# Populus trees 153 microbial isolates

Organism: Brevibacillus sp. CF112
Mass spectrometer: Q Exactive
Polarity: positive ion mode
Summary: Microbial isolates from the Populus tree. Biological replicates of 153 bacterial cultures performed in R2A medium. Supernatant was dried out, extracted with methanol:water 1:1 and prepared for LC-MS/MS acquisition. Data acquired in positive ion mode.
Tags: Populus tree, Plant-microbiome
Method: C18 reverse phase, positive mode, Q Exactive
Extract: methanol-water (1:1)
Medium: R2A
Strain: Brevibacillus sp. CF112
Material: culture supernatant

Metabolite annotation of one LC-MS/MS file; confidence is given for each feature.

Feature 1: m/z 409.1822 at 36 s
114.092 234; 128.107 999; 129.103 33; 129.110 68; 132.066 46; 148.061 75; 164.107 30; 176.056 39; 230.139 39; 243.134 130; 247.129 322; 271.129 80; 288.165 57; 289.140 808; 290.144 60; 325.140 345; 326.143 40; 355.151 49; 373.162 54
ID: Likely formula C16H28N2O10 ([M+H]+, ion C16H29N2O10+). Estimated probability 0.88.
Annotated peaks: m/z 114.092 C6H12NO+; m/z 128.107 C7H14NO+; m/z 132.066 C5H10NO3+; m/z 148.061 C5H10NO4+; m/z 243.134 C11H19N2O4+; m/z 247.129 C10H19N2O5+; m/z 271.129 C12H19N2O5+; m/z 289.140 C12H21N2O6+; m/z 325.140 C15H21N2O6+ (CH8O4 lost); m/z 355.151 C16H23N2O7+ (3 H2O lost); m/z 373.162 C16H25N2O8+ (2 H2O lost)

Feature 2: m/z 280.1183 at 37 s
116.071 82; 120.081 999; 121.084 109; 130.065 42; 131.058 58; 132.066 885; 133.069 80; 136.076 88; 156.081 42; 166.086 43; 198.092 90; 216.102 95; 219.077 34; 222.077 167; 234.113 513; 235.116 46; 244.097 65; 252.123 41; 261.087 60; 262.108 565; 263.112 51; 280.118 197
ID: Composition C14H18NO5+; not identified further. Likely class: Carboxylic acids and derivatives. Estimated probability 1.00.
Annotated peaks: m/z 116.071 C5H10NO2+; m/z 120.081 C8H10N+; m/z 130.065 C9H8N+; m/z 132.066 C5H10NO3+; m/z 136.076 C8H10NO+; m/z 156.081 C11H10N+; m/z 166.086 C9H12NO2+; m/z 198.092 C13H12NO+ (CH6O4 lost); m/z 216.102 C13H14NO2+ (CH2O2 + H2O lost); m/z 222.077 C11H12NO4+ (C3H6O lost); m/z 234.113 C13H16NO3+ (CH2O2 lost); m/z 244.097 C14H14NO3+ (2 H2O lost); m/z 252.123 C13H18NO4+ (CO lost); m/z 262.108 C14H16NO4+ (H2O lost); m/z 280.118 C14H18NO5+ (precursor)

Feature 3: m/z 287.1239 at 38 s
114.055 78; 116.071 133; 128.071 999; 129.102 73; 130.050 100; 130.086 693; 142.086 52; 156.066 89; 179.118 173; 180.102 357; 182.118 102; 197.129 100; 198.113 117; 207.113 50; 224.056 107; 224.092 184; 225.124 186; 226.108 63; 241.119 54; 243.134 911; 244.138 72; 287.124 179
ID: Composition C12H19N2O6+; not identified further. Likely class: Carboxylic acids and derivatives. Estimated probability 0.99.
Annotated peaks: m/z 114.055 C5H8NO2+; m/z 116.071 C5H10NO2+; m/z 128.071 C6H10NO2+; m/z 129.102 C6H13N2O+; m/z 130.050 C5H8NO3+; m/z 130.086 C6H12NO2+; m/z 142.086 C7H12NO2+; m/z 156.066 C7H10NO3+; m/z 179.118 C10H15N2O+; m/z 180.102 C10H14NO2+; m/z 182.118 C10H16NO2+; m/z 197.129 C10H17N2O2+ (C2H2O4 lost); m/z 198.113 C10H16NO3+ (C2H3NO3 lost); m/z 207.113 C11H15N2O2+ (CH4O4 lost); m/z 224.056 C10H10NO5+ (C2H9NO lost); m/z 224.092 C11H14NO4+ (CH5NO2 lost); m/z 225.124 C11H17N2O3+ (CH2O3 lost); m/z 226.108 C11H16NO4+ (CH3NO2 lost); m/z 241.119 C11H17N2O4+ (CH2O2 lost); m/z 243.134 C11H19N2O4+ (CO2 lost); m/z 287.124 C12H19N2O6+ (precursor)

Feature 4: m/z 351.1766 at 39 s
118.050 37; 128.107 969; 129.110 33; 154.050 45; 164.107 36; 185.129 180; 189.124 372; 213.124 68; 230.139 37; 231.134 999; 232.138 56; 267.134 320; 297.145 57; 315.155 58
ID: Likely formula C14H26N2O8 ([M+H]+, ion C14H27N2O8+). Estimated probability 1.00.
Annotated peaks: m/z 128.107 C7H14NO+; m/z 154.050 C7H8NO3+; m/z 185.129 C9H17N2O2+; m/z 189.124 C8H17N2O3+; m/z 213.124 C10H17N2O3+; m/z 231.134 C10H19N2O4+; m/z 267.134 C13H19N2O4+ (CH8O4 lost); m/z 297.145 C14H21N2O5+ (3 H2O lost); m/z 315.155 C14H23N2O6+ (2 H2O lost)

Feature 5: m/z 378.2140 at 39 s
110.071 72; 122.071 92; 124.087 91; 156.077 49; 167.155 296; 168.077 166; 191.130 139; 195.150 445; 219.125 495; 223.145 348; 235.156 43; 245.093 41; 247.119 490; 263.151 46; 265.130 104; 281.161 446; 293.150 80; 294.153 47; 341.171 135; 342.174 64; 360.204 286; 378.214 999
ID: Best ion formula, uncertain: C18H28N5O4+. Estimated probability 0.89.
Annotated peaks: m/z 110.071 C5H8N3+; m/z 122.071 C6H8N3+; m/z 124.087 C6H10N3+; m/z 156.077 C6H10N3O2+; m/z 167.155 C10H19N2+; m/z 168.077 C7H10N3O2+; m/z 191.130 C10H15N4+; m/z 195.150 C11H19N2O+; m/z 219.125 C11H15N4O+; m/z 223.145 C12H19N2O2+; m/z 235.156 C12H19N4O+; m/z 245.093 C13H13N2O3+; m/z 247.119 C12H15N4O2+; m/z 263.151 C13H19N4O2+; m/z 265.130 C12H17N4O3+; m/z 281.161 C13H21N4O3+ (C5H7NO lost); m/z 293.150 C15H21N2O4+ (C3H7N3 lost); m/z 360.204 C18H26N5O3+ (H2O lost); m/z 378.214 C18H28N5O4+ (precursor)

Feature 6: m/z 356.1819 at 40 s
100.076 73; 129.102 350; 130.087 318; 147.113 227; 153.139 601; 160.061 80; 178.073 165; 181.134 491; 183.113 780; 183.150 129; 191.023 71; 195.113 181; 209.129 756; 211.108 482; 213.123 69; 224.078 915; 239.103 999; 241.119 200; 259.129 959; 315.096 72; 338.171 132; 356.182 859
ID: Likely formula C16H25N3O6 ([M+H]+, ion C16H26N3O6+). Estimated probability 0.96.
Annotated peaks: m/z 100.076 C5H10NO+; m/z 129.102 C6H13N2O+; m/z 130.087 C6H12NO2+; m/z 147.113 C6H15N2O2+; m/z 153.139 C9H17N2+; m/z 160.061 C6H10NO4+; m/z 181.134 C10H17N2O+; m/z 183.113 C9H15N2O2+; m/z 183.150 C10H19N2O+; m/z 195.113 C10H15N2O2+; m/z 209.129 C11H17N2O2+; m/z 211.108 C10H15N2O3+; m/z 213.123 C10H17N2O3+; m/z 239.103 C11H15N2O4+; m/z 241.119 C11H17N2O4+; m/z 259.129 C11H19N2O5+ (C5H7NO lost); m/z 338.171 C16H24N3O5+ (H2O lost); m/z 356.182 C16H26N3O6+ (precursor)

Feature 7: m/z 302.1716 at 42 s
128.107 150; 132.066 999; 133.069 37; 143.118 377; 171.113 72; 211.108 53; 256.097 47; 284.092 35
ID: Likely formula C13H23N3O5 ([M+H]+, ion C13H24N3O5+). Likely class: Carboxylic acids and derivatives. Estimated probability 1.00.
Structure candidates for C13H23N3O5 [M+H]+, most likely first: CC(C)CC(NC(=O)CN)C(=O)N1CC(O)CC1C(=O)O: 0.10; CCC(C)C(NC(=O)CN)C(=O)N1CC(O)CC1C(=O)O (in silico): 0.05; not listed: 0.85
Annotated peaks: m/z 128.107 C7H14NO+; m/z 132.066 C5H10NO3+; m/z 143.118 C7H15N2O+; m/z 171.113 C8H15N2O2+; m/z 211.108 C10H15N2O3+ (C3H9NO2 lost)

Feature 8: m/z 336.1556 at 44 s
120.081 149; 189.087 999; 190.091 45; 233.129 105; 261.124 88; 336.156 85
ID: Likely formula C16H21N3O5 ([M+H]+, ion C16H22N3O5+). Likely class: Carboxylic acids and derivatives. Estimated probability 1.00.
Structure candidates for C16H21N3O5 [M+H]+, most likely first: NC(Cc1ccccc1)C(=O)NCC(=O)N1CC(O)CC1C(=O)O (in silico): 0.14; NC(Cc1ccccc1)C(=O)N1CC(O)CC1C(=O)NCC(=O)O (in silico): 0.06; not listed: 0.80
Annotated peaks: m/z 120.081 C8H10N+; m/z 189.087 C7H13N2O4+; m/z 233.129 C13H17N2O2+; m/z 261.124 C14H17N2O3+ (C2H5NO2 lost); m/z 336.156 C16H22N3O5+ (precursor)
